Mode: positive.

dict(spectrum_id="F1", pepmass=493.2083, charge_state="1+", ions=[(265.1187, 36, "C13H17N2O4+"), (229.0975, 31, "C13H13N2O2+"), (219.1132, 42, "C12H15N2O2+"), (202.1060, 8), (202.0864, 11, "C12H12NO2+"), (201.1024, 98, "C12H13N2O+"), (195.0767, 51, "C9H11N2O3+"), (188.0709, 11, "C11H10NO2+"), (187.0868, 28, "C11H11N2O+"), (159.0920, 24, "C10H11N2+"), (153.0661, 19, "C7H9N2O2+"), (136.0759, 17, "C8H10NO+"), (130.0653, 100, "C9H8N+"), (113.0709, 10, "C5H9N2O+")])
-> The ion is C26H29N4O6+. Likely class: Carboxylic acids and derivatives. RT = 219 s

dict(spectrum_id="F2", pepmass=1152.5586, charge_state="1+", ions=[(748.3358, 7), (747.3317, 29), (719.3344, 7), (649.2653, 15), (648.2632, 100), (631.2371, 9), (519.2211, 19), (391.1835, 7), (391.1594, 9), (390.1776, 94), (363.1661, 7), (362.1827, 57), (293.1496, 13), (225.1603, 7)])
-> Not annotated. RT = 284 s

dict(spectrum_id="F3", pepmass=296.1130, charge_state="1+", ions=[(279.1061, 8), (278.1027, 100, "C14H16NO5+"), (251.1109, 2), (250.1078, 37, "C13H16NO4+"), (232.0971, 12, "C13H14NO3+"), (162.0552, 3)])
-> C14H18NO6+; most likely C14H17NO6 as [M+H]+. No structure assigned. RT = 202 s

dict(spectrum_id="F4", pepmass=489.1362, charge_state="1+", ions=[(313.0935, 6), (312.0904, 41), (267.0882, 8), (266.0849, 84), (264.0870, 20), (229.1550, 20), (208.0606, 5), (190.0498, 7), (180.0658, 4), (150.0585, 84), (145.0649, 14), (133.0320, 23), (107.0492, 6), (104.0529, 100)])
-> No confident match or formula. RT = 195 s

dict(spectrum_id="F5", pepmass=397.2812, charge_state="1+", ions=[(370.2900, 13), (369.2865, 85, "C19H37N4O3+"), (352.2599, 18, "C19H34N3O3+"), (284.1973, 100, "C14H26N3O3+"), (281.2226, 46, "C16H29N2O2+"), (256.2023, 70, "C13H26N3O2+"), (253.2279, 36, "C15H29N2O+"), (253.1914, 18, "C14H25N2O2+"), (239.1757, 47, "C13H23N2O2+"), (227.1756, 18, "C12H23N2O2+"), (199.1807, 64, "C11H23N2O+"), (185.1287, 98, "C9H17N2O2+"), (171.1130, 50, "C8H15N2O2+"), (143.1181, 91, "C7H15N2O+")])
-> The ion is C20H37N4O4+. Likely class: Carboxylic acids and derivatives. RT = 282 s

dict(spectrum_id="F6", pepmass=581.2728, charge_state="1+", ions=[(546.2349, 9, "C29H32N5O6+"), (473.2188, 6, "C27H29N4O4+"), (399.1668, 18, "C20H23N4O5+"), (371.1719, 26, "C19H23N4O4+"), (353.1613, 22, "C19H21N4O3+"), (320.1609, 44, "C16H22N3O4+"), (264.1432, 8), (263.1394, 100, "C14H19N2O3+"), (262.1189, 9, "C13H16N3O3+"), (252.0982, 13, "C11H14N3O4+"), (224.1033, 13, "C10H14N3O3+"), (155.0817, 43, "C7H11N2O2+"), (127.0867, 26, "C6H11N2O+"), (120.0809, 22, "C8H10N+")])
-> C29H37N6O7+; most likely C29H36N6O7 as [M+H]+. No structure assigned. Likely class: Polypeptides. RT = 184 s.
Structure candidates for C29H36N6O7 [M+H]+, most likely first: NC(=O)CC(NC(=O)C(N)Cc1ccccc1)C(=O)NCC(=O)N1CCCC1C(=O)NC(Cc1ccccc1)C(=O)O (in silico): 0.10; not listed: 0.90

dict(spectrum_id="F7", pepmass=367.1617, charge_state="1+", ions=[(367.1664, 3), (304.1180, 3), (231.1230, 13, "C11H19O5+"), (213.1124, 4), (137.0459, 47, "C5H5N4O+"), (129.0547, 12, "C6H9O3+"), (120.0810, 2), (112.0475, 3), (111.0442, 100, "C6H7O2+"), (101.0598, 11, "C5H9O2+")])
-> C16H23N4O6+; most likely C16H22N4O6 as [M+H]+. No structure assigned. RT = 190 s

dict(spectrum_id="F8", pepmass=322.1400, charge_state="1+", ions=[(322.1402, 100, "C15H20N3O5+ precursor"), (294.1452, 6, "C14H20N3O4+"), (276.1347, 7, "C14H18N3O3+"), (249.1435, 4), (248.1397, 60, "C13H18N3O2+"), (225.0871, 2), (198.0958, 5), (197.0923, 97, "C9H13N2O3+"), (169.0974, 17, "C8H13N2O2+"), (116.0707, 52, "C5H10NO2+"), (114.0550, 2)])
-> C15H20N3O5+; most likely C15H19N3O5 as [M+H]+. No structure assigned. RT = 207 s

dict(spectrum_id="F9", pepmass=630.3825, charge_state="1+", ions=[(456.3181, 19), (371.2296, 48, "C17H31N4O5+"), (353.2189, 100, "C17H29N4O4+"), (325.2242, 16, "C16H29N4O3+"), (308.1980, 14, "C16H26N3O3+"), (274.1192, 14, "C14H16N3O3+"), (260.1609, 55, "C11H22N3O4+"), (258.1456, 36), (245.1136, 28, "C10H17N2O5+"), (240.1344, 44, "C11H18N3O3+"), (201.1238, 16, "C9H17N2O3+"), (173.1288, 14, "C8H17N2O2+"), (147.0765, 43, "C5H11N2O3+"), (143.1183, 14, "C7H15N2O+")])
-> C28H52N7O9+; most likely C28H51N7O9 as [M+H]+. No structure assigned. Likely class: Carboxylic acids and derivatives. RT = 183 s

dict(spectrum_id="F10", pepmass=414.3077, charge_state="1+", ions=[(398.2847, 7), (397.2816, 37, "C20H37N4O4+"), (370.2898, 15), (369.2865, 100, "C19H37N4O3+"), (352.2600, 8, "C19H34N3O3+"), (284.1972, 56, "C14H26N3O3+"), (281.2227, 21, "C16H29N2O2+"), (256.2022, 17, "C13H26N3O2+"), (239.1757, 12, "C13H23N2O2+"), (227.1757, 9, "C12H23N2O2+"), (199.1807, 13, "C11H23N2O+"), (185.1287, 17, "C9H17N2O2+"), (171.1130, 11, "C8H15N2O2+"), (143.1181, 26, "C7H15N2O+")])
-> C20H40N5O4+; most likely C20H36N4O4 as [M+NH4]+. No structure assigned. RT = 278 s

dict(spectrum_id="F11", pepmass=369.2861, charge_state="1+", ions=[(369.2863, 14, "C19H37N4O3+ precursor"), (352.2602, 23, "C19H34N3O3+"), (281.2230, 24, "C16H29N2O2+"), (256.2023, 28, "C13H26N3O2+"), (253.2278, 100, "C15H29N2O+"), (253.1914, 68, "C14H25N2O2+"), (239.1757, 69, "C13H23N2O2+"), (211.1807, 61, "C12H23N2O+"), (199.1807, 37, "C11H23N2O+"), (185.1287, 41, "C9H17N2O2+"), (171.1131, 30, "C8H15N2O2+"), (143.1181, 90, "C7H15N2O+"), (140.1435, 47, "C9H18N+"), (140.1072, 15, "C8H14NO+")])
-> Tentative composition C19H37N4O3+. RT = 279 s

dict(spectrum_id="F12", pepmass=556.2408, charge_state="1+", ions=[(391.1619, 4, "C18H23N4O6+"), (334.1401, 11, "C16H20N3O5+"), (316.1305, 5, "C16H18N3O4+"), (304.1296, 11, "C15H18N3O4+"), (294.1443, 8, "C14H20N3O4+"), (276.1345, 3), (264.1065, 6), (263.1030, 79, "C13H15N2O4+"), (236.1116, 7), (235.1080, 100, "C12H15N2O3+"), (223.1080, 19, "C11H15N2O3+"), (166.0865, 39, "C9H12NO2+"), (129.0659, 5, "C5H9N2O2+"), (120.0809, 20, "C8H10N+")])
-> C27H34N5O8+; most likely C27H33N5O8 as [M+H]+. No structure assigned. Likely class: Polypeptides. RT = 195 s

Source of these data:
Organism: Tumebacillus sp. BK434
Instrument: Q Exactive
Sample: material: culture supernatant; medium: R2A; strain: Tumebacillus sp. BK434; extract: methanol-water (1:1); method: C18 reverse phase, positive mode, Q Exactive
Dataset: Populus trees 153 microbial isolates
MassIVE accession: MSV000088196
